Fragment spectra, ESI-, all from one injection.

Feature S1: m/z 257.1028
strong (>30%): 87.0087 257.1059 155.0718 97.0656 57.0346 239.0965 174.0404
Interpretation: Composition C12H17O6-; not identified further. (p = 0.93). RT = 1.2 min Collision energy 30.
Annotated peaks: 57.0346: C3H5O-; 87.0087: C3H3O3-; 97.0656: C6H9O-; 155.0718: C8H11O3-; 257.1059: C12H17O6- precursor

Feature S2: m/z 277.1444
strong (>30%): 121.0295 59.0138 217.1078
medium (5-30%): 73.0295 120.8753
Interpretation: Composition C16H21O4-; not identified further. (p = 0.99). RT = 1.2 min Collision energy 30.
Annotated peaks: 59.0138: C2H3O2-; 73.0295: C3H5O2-; 121.0295: C7H5O2-

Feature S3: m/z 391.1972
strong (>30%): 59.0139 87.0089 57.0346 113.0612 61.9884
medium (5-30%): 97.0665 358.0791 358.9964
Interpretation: Composition C18H31O9-; not identified further. (p = 0.93). RT = 1.2 min Collision energy 30.
Annotated peaks: 57.0346: C3H5O-; 59.0139: C2H3O2-; 87.0089: C3H3O3-; 97.0665: C6H9O-; 113.0612: C6H9O2-

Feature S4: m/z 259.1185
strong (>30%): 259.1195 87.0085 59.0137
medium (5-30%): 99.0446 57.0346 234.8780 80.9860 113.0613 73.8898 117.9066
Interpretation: Composition C12H19O6-; not identified further. (p = 0.99). RT = 1.2 min Collision energy 30.
Annotated peaks: 57.0346: C3H5O-; 59.0137: C2H3O2-; 87.0085: C3H3O3-; 99.0446: C5H7O2-; 113.0613: C6H9O2-; 259.1195: C12H19O6- precursor

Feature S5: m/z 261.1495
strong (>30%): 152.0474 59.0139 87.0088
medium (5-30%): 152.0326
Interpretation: Composition C16H21O3-; not identified further. (p = 0.94). RT = 1.2 min Collision energy 30.
Annotated peaks: 59.0139: C2H3O2-; 87.0088: C3H3O3-; 152.0474: C8H8O3-•

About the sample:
Organism or sample type: Caenorhabditis elegans
Acquired on: Thermo Orbitrap ID-X Tribrid
Study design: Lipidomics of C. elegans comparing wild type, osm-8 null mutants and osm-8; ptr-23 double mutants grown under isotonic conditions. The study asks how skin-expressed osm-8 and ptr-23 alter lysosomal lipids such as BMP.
Material: whole worms (day 1 adults)
Method: negative mode lipidomics, C18
Genotype: osm-8(dr170) mutant
Medium: NGM plates with OP50, 51 mM NaCl
Time: day 1 adult
Dataset: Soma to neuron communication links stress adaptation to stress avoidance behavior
